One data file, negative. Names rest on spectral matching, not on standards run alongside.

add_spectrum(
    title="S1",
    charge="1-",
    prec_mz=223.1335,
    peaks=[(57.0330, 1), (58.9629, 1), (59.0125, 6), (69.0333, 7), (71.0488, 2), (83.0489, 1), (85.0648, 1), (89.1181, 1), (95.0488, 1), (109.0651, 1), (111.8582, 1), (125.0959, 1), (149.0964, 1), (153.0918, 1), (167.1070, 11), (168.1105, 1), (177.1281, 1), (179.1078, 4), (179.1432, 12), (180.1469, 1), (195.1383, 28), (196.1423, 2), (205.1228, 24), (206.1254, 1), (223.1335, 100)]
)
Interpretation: Peaks explained: 205.1228 C13H17O2-, 195.1383 C12H19O2-. The ion is C13H19O3-. Estimated probability 1.00. Energy setting: 27.5.

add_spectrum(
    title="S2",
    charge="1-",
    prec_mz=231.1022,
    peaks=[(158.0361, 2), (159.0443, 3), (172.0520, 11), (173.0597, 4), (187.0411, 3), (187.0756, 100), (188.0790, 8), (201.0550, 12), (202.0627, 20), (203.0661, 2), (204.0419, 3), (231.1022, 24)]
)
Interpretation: Peaks explained: 201.0550 C12H9O3-, 187.0756 C12H11O2-. Ion C14H15O3-, likely [M-H]- of C14H16O3; structure open. Estimated probability 0.99. Energy setting: 27.5.

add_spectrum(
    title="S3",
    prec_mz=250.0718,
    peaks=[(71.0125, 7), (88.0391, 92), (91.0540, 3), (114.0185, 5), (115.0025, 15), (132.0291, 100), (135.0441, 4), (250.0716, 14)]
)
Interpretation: No annotation. Energy setting: 27.5.

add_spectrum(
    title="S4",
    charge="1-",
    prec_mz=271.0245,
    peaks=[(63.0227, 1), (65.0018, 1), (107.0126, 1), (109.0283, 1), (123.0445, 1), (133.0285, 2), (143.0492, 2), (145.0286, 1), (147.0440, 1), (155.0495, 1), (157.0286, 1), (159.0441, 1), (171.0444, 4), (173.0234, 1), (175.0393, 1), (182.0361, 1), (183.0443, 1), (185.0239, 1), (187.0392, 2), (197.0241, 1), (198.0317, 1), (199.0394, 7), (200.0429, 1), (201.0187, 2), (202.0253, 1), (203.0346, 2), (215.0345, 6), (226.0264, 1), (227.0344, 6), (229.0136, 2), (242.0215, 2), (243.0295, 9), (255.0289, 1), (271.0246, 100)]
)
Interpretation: Peaks explained: 243.0295 C13H7O5-, 227.0344 C13H7O4-, 215.0345 C12H7O4-, 199.0394 C12H7O3-. Ion C14H7O6-, likely [M-H]- of C14H8O6; structure open. Estimated probability 0.98. Energy setting: 27.5.
Structure candidates for C14H8O6 [M-H]-, most likely first: 1,3,6,7-tetrahydroxyanthracene-9,10-dione, O=C1c2cc(O)c(O)cc2C(=O)c2c(O)cc(O)cc21 13% | other 87%

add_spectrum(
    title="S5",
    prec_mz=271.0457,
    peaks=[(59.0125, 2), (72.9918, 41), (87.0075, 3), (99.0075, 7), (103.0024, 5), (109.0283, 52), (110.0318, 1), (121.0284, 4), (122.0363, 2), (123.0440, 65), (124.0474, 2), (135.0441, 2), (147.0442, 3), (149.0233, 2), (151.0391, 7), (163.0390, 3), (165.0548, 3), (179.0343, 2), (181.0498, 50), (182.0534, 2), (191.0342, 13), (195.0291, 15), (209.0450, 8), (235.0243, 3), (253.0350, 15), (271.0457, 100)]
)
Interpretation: Unknown. Energy setting: 27.5.

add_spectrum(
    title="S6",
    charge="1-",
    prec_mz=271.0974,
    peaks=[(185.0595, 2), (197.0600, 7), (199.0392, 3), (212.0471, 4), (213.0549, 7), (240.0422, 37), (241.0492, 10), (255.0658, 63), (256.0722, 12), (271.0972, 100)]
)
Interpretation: Fragments: 255.0658 C15H11O4-, 213.0549 C13H9O3-, 197.0600 C13H9O2-. The ion is C16H15O4-. Estimated probability 0.99. Energy setting: 27.5.

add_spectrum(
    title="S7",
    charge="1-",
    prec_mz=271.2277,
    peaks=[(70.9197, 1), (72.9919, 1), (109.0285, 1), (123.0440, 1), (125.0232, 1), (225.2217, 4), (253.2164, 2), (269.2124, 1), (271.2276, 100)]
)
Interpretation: Fragments: 253.2164 C16H29O2-, 225.2217 C15H29O-. The ion is C16H31O3-. Likely class: Fatty Acyls. Estimated probability 1.00. Energy setting: 27.5.

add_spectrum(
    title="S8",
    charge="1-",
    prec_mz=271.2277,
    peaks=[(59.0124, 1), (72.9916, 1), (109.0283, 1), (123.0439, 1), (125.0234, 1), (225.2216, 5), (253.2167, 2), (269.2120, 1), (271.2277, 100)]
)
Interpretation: Main product ions: 253.2167 C16H29O2-, 225.2216 C15H29O-. The ion is C16H31O3-. Estimated probability 1.00. Energy setting: 27.5.

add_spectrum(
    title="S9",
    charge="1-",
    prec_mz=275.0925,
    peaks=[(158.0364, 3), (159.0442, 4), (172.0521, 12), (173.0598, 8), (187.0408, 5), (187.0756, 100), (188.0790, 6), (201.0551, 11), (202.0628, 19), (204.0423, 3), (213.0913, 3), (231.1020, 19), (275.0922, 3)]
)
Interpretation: Peaks explained: 231.1020 C14H15O3-, 187.0756 C12H11O2-. The ion is C15H15O5-. Estimated probability 1.00. Energy setting: 27.5.

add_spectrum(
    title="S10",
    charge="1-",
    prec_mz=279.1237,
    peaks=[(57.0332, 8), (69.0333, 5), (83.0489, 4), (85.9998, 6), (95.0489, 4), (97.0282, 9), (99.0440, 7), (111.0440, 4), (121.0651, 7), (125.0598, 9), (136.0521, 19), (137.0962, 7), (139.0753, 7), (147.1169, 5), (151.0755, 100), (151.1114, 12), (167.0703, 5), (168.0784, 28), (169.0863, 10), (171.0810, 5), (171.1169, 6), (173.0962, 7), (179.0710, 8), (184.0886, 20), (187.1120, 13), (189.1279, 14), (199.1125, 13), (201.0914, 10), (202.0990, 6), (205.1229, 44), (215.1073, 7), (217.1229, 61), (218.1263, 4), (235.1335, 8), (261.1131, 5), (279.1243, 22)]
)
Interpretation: Fragments: 217.1229 C14H17O2-, 205.1229 C13H17O2-, 151.0755 C9H11O2-. Ion C15H19O5-, likely [M-H]- of C15H20O5; structure open. Likely class: Prenol lipids. Estimated probability 1.00. Energy setting: 27.5.
Structure candidates for C15H20O5 [M-H]-, most likely first: Phaseic acid, CC(C=CC1(O)C2(C)COC1(C)CC(=O)C2)=CC(=O)O 22% | CC(C=CC1(O)C(C)(C)CC(=O)CC12CO2)=CC(=O)O 4% | CC(C=CC12OCC1(O)CC(=O)CC2(C)C)=CC(=O)O 4% | other 70%

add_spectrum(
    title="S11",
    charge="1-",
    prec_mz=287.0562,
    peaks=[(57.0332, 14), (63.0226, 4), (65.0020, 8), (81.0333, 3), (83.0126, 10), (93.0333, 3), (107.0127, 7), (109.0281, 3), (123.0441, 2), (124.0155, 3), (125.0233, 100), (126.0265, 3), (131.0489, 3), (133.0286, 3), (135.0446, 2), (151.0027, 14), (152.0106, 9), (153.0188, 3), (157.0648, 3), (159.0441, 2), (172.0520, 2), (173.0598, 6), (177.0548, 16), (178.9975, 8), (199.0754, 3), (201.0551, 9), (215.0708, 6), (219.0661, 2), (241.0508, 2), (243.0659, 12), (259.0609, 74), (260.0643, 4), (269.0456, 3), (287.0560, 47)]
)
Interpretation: Neutral losses: CO (carbon monoxide) to 259.0609. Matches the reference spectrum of Dihydrokaempferol. Formula C15H12O6, ion [M-H]-, structure O=C1c2c(O)cc(O)cc2OC(c2ccc(O)cc2)C1O. The spectrum does not separate it from Maesopsin (O=C1c2c(O)cc(O)cc2OC1(O)Cc1ccc(O)cc1). Class: Flavonoids. Energy setting: 27.5.

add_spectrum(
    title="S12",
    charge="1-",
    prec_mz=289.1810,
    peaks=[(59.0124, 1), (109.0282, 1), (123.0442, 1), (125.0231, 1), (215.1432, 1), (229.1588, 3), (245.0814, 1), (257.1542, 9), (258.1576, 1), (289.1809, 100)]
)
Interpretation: Main product ions: 257.1542 C17H21O2-, 229.1588 C16H21O-, 215.1432 C15H19O-, 123.0442 C7H7O2-. The ion is C18H25O3-. Estimated probability 1.00. Energy setting: 27.5.

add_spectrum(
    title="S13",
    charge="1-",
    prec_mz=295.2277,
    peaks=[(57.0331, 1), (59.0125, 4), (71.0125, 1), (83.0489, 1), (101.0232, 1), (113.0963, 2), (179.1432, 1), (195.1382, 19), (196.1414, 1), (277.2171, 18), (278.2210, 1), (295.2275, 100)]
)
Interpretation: Main product ions: 277.2171 C18H29O2-, 195.1382 C12H19O2-, 179.1432 C12H19O-, 113.0963 C7H13O-. Lipid FA 18:2;O (C18H32O3, [M-H]-), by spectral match. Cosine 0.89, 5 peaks. Energy setting: 27.5.

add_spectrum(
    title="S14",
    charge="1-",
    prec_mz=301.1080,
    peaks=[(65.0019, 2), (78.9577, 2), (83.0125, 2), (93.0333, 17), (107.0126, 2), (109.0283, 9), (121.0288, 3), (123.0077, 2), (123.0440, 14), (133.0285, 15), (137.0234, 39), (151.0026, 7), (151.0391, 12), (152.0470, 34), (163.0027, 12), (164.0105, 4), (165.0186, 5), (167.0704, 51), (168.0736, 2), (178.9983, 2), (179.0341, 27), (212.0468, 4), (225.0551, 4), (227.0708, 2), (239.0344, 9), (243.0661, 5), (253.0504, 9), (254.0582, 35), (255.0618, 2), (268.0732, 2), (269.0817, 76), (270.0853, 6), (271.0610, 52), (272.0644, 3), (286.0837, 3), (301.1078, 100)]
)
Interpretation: Fragments: 271.0610 C15H11O5-, 269.0817 C16H13O4-, 167.0704 C9H11O3-. Ion C17H17O5-, likely [M-H]- of C17H18O5; structure open. Estimated probability 0.99. Energy setting: 27.5.
Structure candidates for C17H18O5 [M-H]-, most likely first: COc1ccc(C2COc3cc(O)ccc3C2)c(OC)c1O 47% | COc1cc(C=CCc2ccc(O)c(O)c2OC)ccc1O 9% | COc1c(O)cccc1C=CCc1ccc(O)c(O)c1OC 7% | other 37%

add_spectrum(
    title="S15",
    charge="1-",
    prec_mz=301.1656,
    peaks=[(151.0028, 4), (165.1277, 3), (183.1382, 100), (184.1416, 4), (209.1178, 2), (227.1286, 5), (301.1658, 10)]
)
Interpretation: Peaks explained: 227.1286 C12H19O4-, 183.1382 C11H19O2-. Ion C15H25O6-, likely [M-H]- of C15H26O6; structure open. Estimated probability 0.99. Energy setting: 27.5.

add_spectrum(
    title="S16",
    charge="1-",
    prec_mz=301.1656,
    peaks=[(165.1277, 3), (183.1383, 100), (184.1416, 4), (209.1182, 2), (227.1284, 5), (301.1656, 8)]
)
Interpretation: Ion C15H25O6-, likely [M-H]- of C15H26O6; structure open. Estimated probability 0.99. Energy setting: 27.5.

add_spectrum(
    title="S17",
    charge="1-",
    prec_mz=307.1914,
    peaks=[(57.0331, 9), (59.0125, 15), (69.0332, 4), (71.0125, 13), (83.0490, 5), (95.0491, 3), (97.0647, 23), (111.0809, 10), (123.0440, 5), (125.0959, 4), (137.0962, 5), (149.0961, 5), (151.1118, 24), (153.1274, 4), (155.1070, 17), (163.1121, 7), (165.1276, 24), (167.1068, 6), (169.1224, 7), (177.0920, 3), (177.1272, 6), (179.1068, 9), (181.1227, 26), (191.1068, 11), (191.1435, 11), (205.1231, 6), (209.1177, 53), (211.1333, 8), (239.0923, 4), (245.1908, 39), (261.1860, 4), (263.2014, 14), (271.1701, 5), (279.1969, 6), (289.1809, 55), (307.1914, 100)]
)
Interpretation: Fragments: 289.1809 C18H25O3-, 245.1908 C17H25O-, 209.1177 C12H17O3-, 181.1227 C11H17O2-. The ion is C18H27O4-. Estimated probability 1.00. Energy setting: 27.5.

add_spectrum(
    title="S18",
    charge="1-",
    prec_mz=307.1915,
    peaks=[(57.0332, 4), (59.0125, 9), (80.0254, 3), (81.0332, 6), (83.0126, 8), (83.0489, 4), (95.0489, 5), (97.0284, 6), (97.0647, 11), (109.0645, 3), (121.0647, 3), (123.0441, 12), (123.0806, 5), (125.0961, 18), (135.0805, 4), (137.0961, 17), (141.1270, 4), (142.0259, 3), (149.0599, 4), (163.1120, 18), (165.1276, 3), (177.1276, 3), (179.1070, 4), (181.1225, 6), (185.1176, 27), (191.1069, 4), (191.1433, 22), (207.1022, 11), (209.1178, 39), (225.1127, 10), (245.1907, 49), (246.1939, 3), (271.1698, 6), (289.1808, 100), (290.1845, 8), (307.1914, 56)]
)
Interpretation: Peaks explained: 289.1808 C18H25O3-, 245.1907 C17H25O-. The ion is C18H27O4-. Estimated probability 1.00. Energy setting: 27.5.

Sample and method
Study organism: Cheniella glauca
Mass spectrometer: Q Exactive
Data set: Reference metabolome of Cheniella glauca, several tissues, redundant spectra removed
